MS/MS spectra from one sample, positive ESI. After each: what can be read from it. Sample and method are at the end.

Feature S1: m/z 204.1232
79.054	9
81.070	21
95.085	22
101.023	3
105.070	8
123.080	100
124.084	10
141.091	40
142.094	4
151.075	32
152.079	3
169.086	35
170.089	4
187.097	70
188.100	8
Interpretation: Ion formula C9H18NO4+; adduct and structure open. Elutes at 145 s.
Assigned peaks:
  79.054 C6H7+
  81.070 C6H9+
  95.085 C7H11+
  105.070 C8H9+ (CH9NO4 lost)
  123.080 C8H11O+ (CH7NO3 lost)
  141.091 C8H13O2+ (CH5NO2 lost)
  151.075 C9H11O2+ (2 H2O + NH3 lost)
  169.086 C9H13O3+ (H2O + NH3 lost)
  187.097 C9H15O4+ (NH3 lost)

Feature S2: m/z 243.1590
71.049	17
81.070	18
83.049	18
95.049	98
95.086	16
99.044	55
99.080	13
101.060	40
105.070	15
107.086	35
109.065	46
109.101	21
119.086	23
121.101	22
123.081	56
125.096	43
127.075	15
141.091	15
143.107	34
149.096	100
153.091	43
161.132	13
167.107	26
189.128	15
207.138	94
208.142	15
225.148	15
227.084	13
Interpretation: Ion formula C13H23O4+; adduct and structure open. Elutes at 146 s.
Assigned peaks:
  71.049 C4H7O+
  81.070 C6H9+
  83.049 C5H7O+
  95.049 C6H7O+
  95.086 C7H11+
  99.044 C5H7O2+
  99.080 C6H11O+
  101.060 C5H9O2+
  105.070 C8H9+
  107.086 C8H11+
  109.065 C7H9O+
  109.101 C8H13+
  119.086 C9H11+
  121.101 C9H13+
  123.081 C8H11O+
  125.096 C8H13O+
  127.075 C7H11O2+
  141.091 C8H13O2+
  143.107 C8H15O2+
  149.096 C10H13O+ (C3H10O3 lost)
  153.091 C9H13O2+ (C4H10O2 lost)
  161.132 C12H17+ (CH6O4 lost)
  167.107 C10H15O2+ (C3H8O2 lost)
  189.128 C13H17O+ (3 H2O lost)
  207.138 C13H19O2+ (2 H2O lost)
  225.148 C13H21O3+ (H2O lost)

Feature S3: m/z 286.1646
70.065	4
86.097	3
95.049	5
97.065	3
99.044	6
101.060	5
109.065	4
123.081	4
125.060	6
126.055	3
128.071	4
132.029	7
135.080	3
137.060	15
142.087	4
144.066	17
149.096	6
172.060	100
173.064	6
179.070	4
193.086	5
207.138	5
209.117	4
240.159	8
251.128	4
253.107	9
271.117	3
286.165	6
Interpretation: Ion formula C14H24NO5+; adduct and structure open. Elutes at 149 s.
Assigned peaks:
  70.065 C4H8N+
  95.049 C6H7O+
  99.044 C5H7O2+
  101.060 C5H9O2+
  109.065 C7H9O+
  123.081 C8H11O+
  125.060 C7H9O2+
  128.071 C6H10NO2+
  132.029 C4H6NO4+
  137.060 C8H9O2+
  142.087 C7H12NO2+
  144.066 C6H10NO3+
  149.096 C10H13O+
  172.060 C7H10NO4+
  193.086 C11H13O3+ (C3H11NO2 lost)
  207.138 C13H19O2+ (CH5NO3 lost)
  240.159 C13H22NO3+ (CH2O2 lost)
  286.165 precursor

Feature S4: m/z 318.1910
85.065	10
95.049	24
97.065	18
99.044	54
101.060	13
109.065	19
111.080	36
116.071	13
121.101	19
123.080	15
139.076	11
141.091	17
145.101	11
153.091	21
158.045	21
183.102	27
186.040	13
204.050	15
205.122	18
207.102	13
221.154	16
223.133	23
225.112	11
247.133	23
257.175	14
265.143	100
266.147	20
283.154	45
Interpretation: Ion formula C15H28NO6+; adduct and structure open. Elutes at 149 s.
Assigned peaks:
  85.065 C5H9O+
  95.049 C6H7O+
  97.065 C6H9O+
  99.044 C5H7O2+
  101.060 C5H9O2+
  109.065 C7H9O+
  111.080 C7H11O+
  121.101 C9H13+
  123.080 C8H11O+
  139.076 C8H11O2+
  141.091 C8H13O2+
  145.101 C11H13+
  153.091 C9H13O2+
  158.045 C6H8NO4+
  183.102 C10H15O3+
  204.050 C7H10NO6+
  205.122 C13H17O2+
  207.102 C12H15O3+
  221.154 C14H21O2+ (CH7NO4 lost)
  223.133 C13H19O3+ (C2H9NO3 lost)
  225.112 C12H17O4+ (C3H11NO2 lost)
  247.133 C15H19O3+ (H9NO3 lost)
  257.175 C14H25O4+ (CH3NO2 lost)
  265.143 C15H21O4+ (2 H2O + NH3 lost)
  283.154 C15H23O5+ (H2O + NH3 lost)

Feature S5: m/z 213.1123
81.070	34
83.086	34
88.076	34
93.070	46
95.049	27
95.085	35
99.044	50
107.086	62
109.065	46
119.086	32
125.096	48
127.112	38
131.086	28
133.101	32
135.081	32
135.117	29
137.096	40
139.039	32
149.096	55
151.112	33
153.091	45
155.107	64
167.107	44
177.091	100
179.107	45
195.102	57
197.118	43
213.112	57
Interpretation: Ion formula C11H17O4+; adduct and structure open. Elutes at 149 s.
Assigned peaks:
  81.070 C6H9+
  83.086 C6H11+
  93.070 C7H9+
  95.049 C6H7O+
  95.085 C7H11+
  99.044 C5H7O2+
  107.086 C8H11+
  109.065 C7H9O+
  119.086 C9H11+ (C2H6O4 lost)
  125.096 C8H13O+ (C3H4O3 lost)
  127.112 C8H15O+ (C3H2O3 lost)
  131.086 C10H11+ (CH6O4 lost)
  133.101 C10H13+ (CH4O4 lost)
  135.081 C9H11O+ (C2H6O3 lost)
  135.117 C10H15+ (CH2O4 lost)
  137.096 C9H13O+ (C2H4O3 lost)
  139.039 C7H7O3+ (C4H10O lost)
  149.096 C10H13O+ (CH2O2 + H2O lost)
  151.112 C10H15O+ (CH2O3 lost)
  153.091 C9H13O2+ (C2H4O2 lost)
  155.107 C9H15O2+ (C2H2O2 lost)
  167.107 C10H15O2+ (CH2O2 lost)
  177.091 C11H13O2+ (2 H2O lost)
  195.102 C11H15O3+ (H2O lost)
  213.112 precursor

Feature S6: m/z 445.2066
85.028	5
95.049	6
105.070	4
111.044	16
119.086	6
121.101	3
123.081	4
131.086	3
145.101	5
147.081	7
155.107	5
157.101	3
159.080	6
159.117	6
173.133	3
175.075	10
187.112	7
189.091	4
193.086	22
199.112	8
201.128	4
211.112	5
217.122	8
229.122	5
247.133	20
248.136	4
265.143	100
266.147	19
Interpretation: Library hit: CC(C=CC1(O)C2(C)COC1(C)CC(OC1OC(CO)C(O)C(O)C1O)C2)=CC(=O)O; C21H32O10; [M+H]+. Stereochemistry is not determined. Compound class: Lipids and lipid-like molecules > Prenol lipids. Elutes at 150 s.
Assigned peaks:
  85.028 C4H5O2+
  95.049 C6H7O+
  105.070 C8H9+
  111.044 C6H7O2+
  119.086 C9H11+
  121.101 C9H13+
  123.081 C8H11O+
  131.086 C10H11+
  145.101 C11H13+
  147.081 C10H11O+
  157.101 C12H13+
  159.080 C11H11O+
  159.117 C12H15+
  173.133 C13H17+
  175.075 C11H11O2+
  187.112 C13H15O+
  189.091 C12H13O2+
  193.086 C11H13O3+
  199.112 C14H15O+
  201.128 C14H17O+
  211.112 C15H15O+
  217.122 C14H17O2+
  229.122 C15H17O2+
  247.133 C15H19O3+
  265.143 C15H21O4+

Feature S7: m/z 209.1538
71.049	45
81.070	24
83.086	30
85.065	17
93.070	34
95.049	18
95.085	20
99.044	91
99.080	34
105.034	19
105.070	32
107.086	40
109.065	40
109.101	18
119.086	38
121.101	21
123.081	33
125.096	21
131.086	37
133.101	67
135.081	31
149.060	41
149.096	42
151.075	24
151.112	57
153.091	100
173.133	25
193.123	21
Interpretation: Ion formula C13H21O2+; adduct and structure open. Elutes at 151 s.
Assigned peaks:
  71.049 C4H7O+
  81.070 C6H9+
  83.086 C6H11+
  85.065 C5H9O+
  93.070 C7H9+
  95.049 C6H7O+
  95.085 C7H11+
  99.044 C5H7O2+
  99.080 C6H11O+
  105.034 C7H5O+
  105.070 C8H9+
  107.086 C8H11+
  109.065 C7H9O+
  109.101 C8H13+
  119.086 C9H11+ (C4H10O2 lost)
  121.101 C9H13+ (C4H8O2 lost)
  123.081 C8H11O+ (C5H10O lost)
  125.096 C8H13O+ (C5H8O lost)
  131.086 C10H11+ (C3H10O2 lost)
  133.101 C10H13+ (C3H8O2 lost)
  135.081 C9H11O+ (C4H10O lost)
  149.096 C10H13O+ (C3H8O lost)
  151.075 C9H11O2+ (C4H10 lost)
  151.112 C10H15O+ (C3H6O lost)
  153.091 C9H13O2+ (C4H8 lost)
  173.133 C13H17+ (2 H2O lost)
  193.123 C12H17O2+ (CH4 lost)

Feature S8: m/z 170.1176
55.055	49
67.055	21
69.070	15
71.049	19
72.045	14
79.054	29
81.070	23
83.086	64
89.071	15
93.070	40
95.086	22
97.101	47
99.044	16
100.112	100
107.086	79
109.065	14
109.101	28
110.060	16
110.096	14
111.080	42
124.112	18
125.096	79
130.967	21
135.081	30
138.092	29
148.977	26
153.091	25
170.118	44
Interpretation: Ion formula C9H16NO2+; adduct and structure open. Elutes at 152 s.
Assigned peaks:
  55.055 C4H7+
  67.055 C5H7+
  69.070 C5H9+
  71.049 C4H7O+ (C5H9NO lost)
  72.045 C3H6NO+ (C6H10O lost)
  79.054 C6H7+ (C3H9NO2 lost)
  81.070 C6H9+ (C3H7NO2 lost)
  83.086 C6H11+ (C3H5NO2 lost)
  93.070 C7H9+ (C2H7NO2 lost)
  95.086 C7H11+ (C2H5NO2 lost)
  97.101 C7H13+ (C2H3NO2 lost)
  99.044 C5H7O2+ (C4H9N lost)
  100.112 C6H14N+ (C3H2O2 lost)
  107.086 C8H11+ (CH5NO2 lost)
  109.065 C7H9O+ (C2H7NO lost)
  109.101 C8H13+ (CH3NO2 lost)
  110.060 C6H8NO+ (C3H8O lost)
  110.096 C7H12N+ (C2H4O2 lost)
  111.080 C7H11O+ (C2H5NO lost)
  124.112 C8H14N+ (CH2O2 lost)
  125.096 C8H13O+ (CH3NO lost)
  135.081 C9H11O+ (H2O + NH3 lost)
  138.092 C8H12NO+ (CH4O lost)
  153.091 C9H13O2+ (NH3 lost)
  170.118 precursor

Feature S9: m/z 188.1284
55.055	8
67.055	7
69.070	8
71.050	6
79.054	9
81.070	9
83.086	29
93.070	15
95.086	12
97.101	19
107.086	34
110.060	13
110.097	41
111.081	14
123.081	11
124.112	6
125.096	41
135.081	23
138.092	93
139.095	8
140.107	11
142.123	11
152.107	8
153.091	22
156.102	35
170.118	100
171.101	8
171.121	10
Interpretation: Ion C9H18NO3+, likely [M+H]+ of C9H17NO3; structure open. Elutes at 152 s.
Assigned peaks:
  55.055 C4H7+
  67.055 C5H7+
  69.070 C5H9+
  71.050 C4H7O+
  79.054 C6H7+
  81.070 C6H9+
  83.086 C6H11+
  93.070 C7H9+ (C2H9NO3 lost)
  95.086 C7H11+ (C2H7NO3 lost)
  97.101 C7H13+ (C2H5NO3 lost)
  107.086 C8H11+ (CH7NO3 lost)
  110.060 C6H8NO+ (C3H10O2 lost)
  110.097 C7H12N+ (C2H6O3 lost)
  111.081 C7H11O+ (C2H7NO2 lost)
  123.081 C8H11O+ (CH7NO2 lost)
  124.112 C8H14N+ (CH2O2 + H2O lost)
  125.096 C8H13O+ (CH5NO2 lost)
  135.081 C9H11O+ (2 H2O + NH3 lost)
  138.092 C8H12NO+ (CH6O2 lost)
  140.107 C8H14NO+ (CH4O2 lost)
  142.123 C8H16NO+ (CH2O2 lost)
  152.107 C9H14NO+ (2 H2O lost)
  153.091 C9H13O2+ (H2O + NH3 lost)
  156.102 C8H14NO2+ (CH4O lost)
  170.118 C9H16NO2+ (H2O lost)
  171.101 C9H15O3+ (NH3 lost)

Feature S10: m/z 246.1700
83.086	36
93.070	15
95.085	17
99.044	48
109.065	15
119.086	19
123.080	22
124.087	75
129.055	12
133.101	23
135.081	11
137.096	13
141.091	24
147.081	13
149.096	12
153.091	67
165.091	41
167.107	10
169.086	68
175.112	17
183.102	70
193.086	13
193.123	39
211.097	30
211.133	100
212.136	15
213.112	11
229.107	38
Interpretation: Ion C12H24NO4+, likely [M+NH4]+ of C12H20O4; structure open. Elutes at 152 s.
Assigned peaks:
  83.086 C6H11+
  93.070 C7H9+
  95.085 C7H11+
  99.044 C5H7O2+
  109.065 C7H9O+
  119.086 C9H11+
  123.080 C8H11O+
  129.055 C6H9O3+
  133.101 C10H13+
  135.081 C9H11O+
  137.096 C9H13O+
  141.091 C8H13O2+
  147.081 C10H11O+ (C2H13NO3 lost)
  149.096 C10H13O+ (C2H11NO3 lost)
  153.091 C9H13O2+ (C3H11NO2 lost)
  165.091 C10H13O2+ (C2H11NO2 lost)
  167.107 C10H15O2+ (C2H9NO2 lost)
  169.086 C9H13O3+ (C3H11NO lost)
  175.112 C12H15O+ (H9NO3 lost)
  183.102 C10H15O3+ (C2H9NO lost)
  193.123 C12H17O2+ (2 H2O + NH3 lost)
  211.133 C12H19O3+ (H2O + NH3 lost)

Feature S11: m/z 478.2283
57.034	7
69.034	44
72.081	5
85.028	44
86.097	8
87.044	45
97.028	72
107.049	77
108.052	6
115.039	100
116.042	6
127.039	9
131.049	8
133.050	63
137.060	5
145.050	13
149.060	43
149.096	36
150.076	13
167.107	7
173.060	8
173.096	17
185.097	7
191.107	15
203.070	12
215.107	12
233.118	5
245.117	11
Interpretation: Ion formula C21H36NO11+; adduct and structure open. Class: Fatty Acyls. Elutes at 153 s.
Assigned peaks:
  57.034 C3H5O+
  69.034 C4H5O+
  85.028 C4H5O2+
  87.044 C4H7O2+
  97.028 C5H5O2+
  107.049 C7H7O+
  115.039 C5H7O3+
  127.039 C6H7O3+
  131.049 C9H7O+
  133.050 C5H9O4+
  137.060 C8H9O2+
  145.050 C6H9O4+
  149.060 C9H9O2+
  149.096 C10H13O+
  150.076 C5H12NO4+
  167.107 C10H15O2+
  173.060 C11H9O2+
  173.096 C12H13O+
  185.097 C13H13O+
  191.107 C12H15O2+
  203.070 C12H11O3+
  215.107 C14H15O2+
  233.118 C14H17O3+
  245.117 C15H17O3+

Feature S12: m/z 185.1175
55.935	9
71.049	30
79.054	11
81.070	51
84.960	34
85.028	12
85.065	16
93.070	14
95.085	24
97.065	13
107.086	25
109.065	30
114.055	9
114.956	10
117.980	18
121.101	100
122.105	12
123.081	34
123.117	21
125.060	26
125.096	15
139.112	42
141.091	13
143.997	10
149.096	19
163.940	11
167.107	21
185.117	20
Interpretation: Ion formula C10H17O3+; adduct and structure open. Elutes at 154 s.
Assigned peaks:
  71.049 C4H7O+
  79.054 C6H7+
  81.070 C6H9+
  85.028 C4H5O2+
  85.065 C5H9O+
  93.070 C7H9+ (C3H8O3 lost)
  95.085 C7H11+ (C3H6O3 lost)
  97.065 C6H9O+ (C4H8O2 lost)
  107.086 C8H11+ (C2H6O3 lost)
  109.065 C7H9O+ (C3H8O2 lost)
  121.101 C9H13+ (CH2O2 + H2O lost)
  123.081 C8H11O+ (C2H6O2 lost)
  123.117 C9H15+ (CH2O3 lost)
  125.060 C7H9O2+ (C3H8O lost)
  125.096 C8H13O+ (C2H4O2 lost)
  139.112 C9H15O+ (CH2O2 lost)
  141.091 C8H13O2+ (C2H4O lost)
  149.096 C10H13O+ (2 H2O lost)
  167.107 C10H15O2+ (H2O lost)
  185.117 precursor

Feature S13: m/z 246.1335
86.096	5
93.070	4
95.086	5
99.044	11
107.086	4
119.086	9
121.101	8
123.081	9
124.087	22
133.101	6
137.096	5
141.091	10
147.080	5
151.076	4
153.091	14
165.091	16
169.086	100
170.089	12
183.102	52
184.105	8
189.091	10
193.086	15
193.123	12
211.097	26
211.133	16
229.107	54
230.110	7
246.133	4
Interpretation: Ion formula C11H20NO5+; adduct and structure open. Elutes at 154 s.
Assigned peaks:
  95.086 C7H11+
  99.044 C5H7O2+
  107.086 C8H11+
  119.086 C9H11+
  121.101 C9H13+
  123.081 C8H11O+
  133.101 C10H13+
  137.096 C9H13O+
  141.091 C8H13O2+
  147.080 C10H11O+ (CH9NO4 lost)
  151.076 C9H11O2+ (C2H9NO3 lost)
  153.091 C9H13O2+ (C2H7NO3 lost)
  165.091 C10H13O2+ (CH7NO3 lost)
  169.086 C9H13O3+ (C2H7NO2 lost)
  183.102 C10H15O3+ (CH5NO2 lost)
  193.086 C11H13O3+ (2 H2O + NH3 lost)
  211.097 C11H15O4+ (H2O + NH3 lost)
  229.107 C11H17O5+ (NH3 lost)
  246.133 precursor

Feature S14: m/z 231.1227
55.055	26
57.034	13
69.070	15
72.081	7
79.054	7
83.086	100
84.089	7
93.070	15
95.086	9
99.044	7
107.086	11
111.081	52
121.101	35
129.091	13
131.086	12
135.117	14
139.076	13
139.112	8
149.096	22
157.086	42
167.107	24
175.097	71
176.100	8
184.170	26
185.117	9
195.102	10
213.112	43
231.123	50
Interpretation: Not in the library, but it fragments like Suberyl glycine (O=C(O)CCCCCCC(=O)NCC(=O)O) offset by -0.9952 = +CH -N. That gives C11H18O5 ([M+H]+). The formula is firmer than the structure. Elutes at 156 s.
Assigned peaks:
  55.055 C4H7+
  69.070 C5H9+
  79.054 C6H7+
  83.086 C6H11+
  93.070 C7H9+
  95.086 C7H11+
  111.081 C7H11O+
  129.091 C7H13O2+
  139.076 C8H11O2+ (C3H8O3 lost)
  139.112 C9H15O+ (C2H4O4 lost)
  149.096 C10H13O+ (CH6O4 lost)
  157.086 C8H13O3+ (C3H6O2 lost)
  167.107 C10H15O2+ (CH2O2 + H2O lost)
  175.097 C8H15O4+ (C3H4O lost)
  185.117 C10H17O3+ (CH2O2 lost)
  195.102 C11H15O3+ (2 H2O lost)
  213.112 C11H17O4+ (H2O lost)
  231.123 precursor

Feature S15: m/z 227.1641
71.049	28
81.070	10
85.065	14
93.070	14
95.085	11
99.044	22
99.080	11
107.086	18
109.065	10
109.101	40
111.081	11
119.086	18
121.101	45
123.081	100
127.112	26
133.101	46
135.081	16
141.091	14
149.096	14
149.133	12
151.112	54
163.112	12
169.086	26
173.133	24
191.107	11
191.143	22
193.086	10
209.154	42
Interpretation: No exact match. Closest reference: 7-methylidene-10-oxo-4-propan-2-ylundec-5-enoic acid, C=C(C=CC(CCC(=O)O)C(C)C)CCC(C)=O ([M+H]+ 253.1798), shifted by -26.0157 (-C2H2). Formula C13H22O3, [M+H]+. The link is tentative. Elutes at 157 s.
Assigned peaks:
  71.049 C4H7O+
  81.070 C6H9+
  85.065 C5H9O+
  93.070 C7H9+
  95.085 C7H11+
  99.044 C5H7O2+
  107.086 C8H11+
  109.065 C7H9O+
  109.101 C8H13+
  111.081 C7H11O+
  119.086 C9H11+
  121.101 C9H13+
  123.081 C8H11O+
  127.112 C8H15O+
  133.101 C10H13+ (C3H10O3 lost)
  141.091 C8H13O2+ (C5H10O lost)
  149.096 C10H13O+ (C3H10O2 lost)
  149.133 C11H17+ (C2H6O3 lost)
  151.112 C10H15O+ (C3H8O2 lost)
  163.112 C11H15O+ (C2H8O2 lost)
  173.133 C13H17+ (3 H2O lost)
  191.143 C13H19O+ (2 H2O lost)
  209.154 C13H21O2+ (H2O lost)

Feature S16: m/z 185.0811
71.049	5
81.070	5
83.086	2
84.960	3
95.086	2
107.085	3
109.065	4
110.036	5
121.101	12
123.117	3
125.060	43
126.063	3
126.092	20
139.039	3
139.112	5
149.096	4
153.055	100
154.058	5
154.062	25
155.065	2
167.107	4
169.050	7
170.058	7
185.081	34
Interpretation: Ion C9H13O4+, likely [M+H]+ of C9H12O4; structure open. Elutes at 158 s.
Ranked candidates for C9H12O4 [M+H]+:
  2,4,5-trimethoxyphenol, COc1cc(OC)c(OC)cc1O, p=0.20
  3,4,5-Trimethoxyphenol, COc1cc(O)cc(OC)c1OC, p=0.08
  not listed, p=0.72
Assigned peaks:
  71.049 C4H7O+
  81.070 C6H9+
  125.060 C7H9O2+ (C2H4O2 lost)
  153.055 C8H9O3+ (CH4O lost)
  154.062 C8H10O3+•
  169.050 C8H9O4+ (CH4 lost)
  185.081 precursor

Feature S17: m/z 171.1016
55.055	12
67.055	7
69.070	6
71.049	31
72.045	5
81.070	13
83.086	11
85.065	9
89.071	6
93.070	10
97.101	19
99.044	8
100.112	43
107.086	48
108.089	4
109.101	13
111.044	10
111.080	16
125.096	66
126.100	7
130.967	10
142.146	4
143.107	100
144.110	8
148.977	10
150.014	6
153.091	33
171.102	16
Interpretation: Ion C9H15O3+, likely [M+H]+ of C9H14O3; structure open. Elutes at 158 s.
Assigned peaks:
  55.055 C4H7+
  67.055 C5H7+
  69.070 C5H9+
  71.049 C4H7O+
  81.070 C6H9+ (C3H6O3 lost)
  83.086 C6H11+ (C3H4O3 lost)
  85.065 C5H9O+ (C4H6O2 lost)
  93.070 C7H9+ (C2H6O3 lost)
  97.101 C7H13+ (C2H2O3 lost)
  99.044 C5H7O2+ (C4H8O lost)
  107.086 C8H11+ (CH2O2 + H2O lost)
  109.101 C8H13+ (CH2O3 lost)
  111.044 C6H7O2+ (C3H8O lost)
  111.080 C7H11O+ (C2H4O2 lost)
  125.096 C8H13O+ (CH2O2 lost)
  143.107 C8H15O2+ (CO lost)
  153.091 C9H13O2+ (H2O lost)
  171.102 precursor

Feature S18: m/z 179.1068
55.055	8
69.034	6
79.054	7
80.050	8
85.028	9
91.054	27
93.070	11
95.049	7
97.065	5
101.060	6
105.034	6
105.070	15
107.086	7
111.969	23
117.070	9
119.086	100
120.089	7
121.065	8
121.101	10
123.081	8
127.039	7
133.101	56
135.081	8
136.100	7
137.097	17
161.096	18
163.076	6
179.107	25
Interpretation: Ion formula C11H15O2+; adduct and structure open. Elutes at 159 s.
Assigned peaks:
  55.055 C4H7+
  69.034 C4H5O+
  79.054 C6H7+
  85.028 C4H5O2+ (C7H10 lost)
  91.054 C7H7+ (C4H8O2 lost)
  93.070 C7H9+ (C4H6O2 lost)
  95.049 C6H7O+ (C5H8O lost)
  97.065 C6H9O+ (C5H6O lost)
  101.060 C5H9O2+ (C6H6 lost)
  105.034 C7H5O+ (C4H10O lost)
  105.070 C8H9+ (C3H6O2 lost)
  107.086 C8H11+ (C3H4O2 lost)
  117.070 C9H9+ (C2H6O2 lost)
  119.086 C9H11+ (C2H4O2 lost)
  121.065 C8H9O+ (C3H6O lost)
  121.101 C9H13+ (C2H2O2 lost)
  123.081 C8H11O+ (C3H4O lost)
  133.101 C10H13+ (CH2O2 lost)
  135.081 C9H11O+ (C2H4O lost)
  137.097 C9H13O+ (C2H2O lost)
  161.096 C11H13O+ (H2O lost)
  163.076 C10H11O2+ (CH4 lost)
  179.107 precursor

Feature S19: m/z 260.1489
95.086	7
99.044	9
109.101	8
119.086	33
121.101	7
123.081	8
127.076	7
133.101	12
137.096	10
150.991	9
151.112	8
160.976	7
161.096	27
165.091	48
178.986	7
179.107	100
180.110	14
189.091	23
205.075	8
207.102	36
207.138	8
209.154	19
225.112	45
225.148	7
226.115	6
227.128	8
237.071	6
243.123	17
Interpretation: Ion formula C12H22NO5+; adduct and structure open. Elutes at 159 s.
Assigned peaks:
  95.086 C7H11+
  99.044 C5H7O2+
  109.101 C8H13+
  119.086 C9H11+
  121.101 C9H13+
  123.081 C8H11O+
  127.076 C7H11O2+
  133.101 C10H13+
  137.096 C9H13O+
  151.112 C10H15O+
  161.096 C11H13O+ (CH9NO4 lost)
  165.091 C10H13O2+ (C2H9NO3 lost)
  179.107 C11H15O2+ (CH7NO3 lost)
  189.091 C12H13O2+ (H9NO3 lost)
  207.102 C12H15O3+ (2 H2O + NH3 lost)
  225.112 C12H17O4+ (H2O + NH3 lost)
  243.123 C12H19O5+ (NH3 lost)

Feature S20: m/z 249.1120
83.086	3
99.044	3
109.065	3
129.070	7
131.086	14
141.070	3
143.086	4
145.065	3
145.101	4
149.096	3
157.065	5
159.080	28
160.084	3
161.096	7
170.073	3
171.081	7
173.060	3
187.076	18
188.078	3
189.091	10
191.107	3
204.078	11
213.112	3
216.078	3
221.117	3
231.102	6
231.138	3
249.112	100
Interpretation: Ion formula C14H17O4+; adduct and structure open. Elutes at 159 s.
Assigned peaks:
  83.086 C6H11+
  99.044 C5H7O2+
  109.065 C7H9O+
  129.070 C10H9+
  131.086 C10H11+
  141.070 C11H9+
  143.086 C11H11+
  145.065 C10H9O+
  145.101 C11H13+
  149.096 C10H13O+
  157.065 C11H9O+ (C3H8O3 lost)
  159.080 C11H11O+ (C3H6O3 lost)
  161.096 C11H13O+ (C3H4O3 lost)
  170.073 C12H10O+•
  171.081 C12H11O+ (C2H6O3 lost)
  173.060 C11H9O2+ (C3H8O2 lost)
  187.076 C12H11O2+ (C2H6O2 lost)
  189.091 C12H13O2+ (C2H4O2 lost)
  191.107 C12H15O2+ (C2H2O2 lost)
  204.078 C12H12O3+•
  221.117 C13H17O3+ (CO lost)
  231.102 C14H15O3+ (H2O lost)
  249.112 precursor

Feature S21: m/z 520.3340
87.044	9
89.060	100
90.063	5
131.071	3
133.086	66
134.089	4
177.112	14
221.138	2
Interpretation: Putatively undecaethylene glycol (C22H46O12, [M+NH4]+): C(COCCOCCO)OCCOCCOCCOCCOCCOCCOCCOCCO. Elutes at 161 s.
Assigned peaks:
  87.044 C4H7O2+
  89.060 C4H9O2+
  131.071 C6H11O3+
  133.086 C6H13O3+
  177.112 C8H17O4+
  221.138 C10H21O5+

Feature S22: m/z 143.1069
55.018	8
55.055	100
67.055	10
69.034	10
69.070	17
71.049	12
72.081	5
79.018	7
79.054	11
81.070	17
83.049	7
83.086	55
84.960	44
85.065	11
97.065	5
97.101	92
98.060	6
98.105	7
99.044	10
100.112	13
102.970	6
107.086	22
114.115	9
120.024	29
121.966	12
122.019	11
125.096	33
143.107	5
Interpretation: Ion C8H15O2+, likely [M+H]+ of C8H14O2; structure open. Elutes at 161 s.
Assigned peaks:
  55.018 C3H3O+ (C5H12O lost)
  55.055 C4H7+ (C4H8O2 lost)
  67.055 C5H7+ (C3H8O2 lost)
  69.034 C4H5O+ (C4H10O lost)
  69.070 C5H9+ (C3H6O2 lost)
  71.049 C4H7O+ (C4H8O lost)
  79.054 C6H7+ (C2H8O2 lost)
  81.070 C6H9+ (C2H6O2 lost)
  83.049 C5H7O+ (C3H8O lost)
  83.086 C6H11+ (C2H4O2 lost)
  85.065 C5H9O+ (C3H6O lost)
  97.065 C6H9O+ (C2H6O lost)
  97.101 C7H13+ (CH2O2 lost)
  99.044 C5H7O2+ (C3H8 lost)
  107.086 C8H11+ (2 H2O lost)
  125.096 C8H13O+ (H2O lost)
  143.107 precursor

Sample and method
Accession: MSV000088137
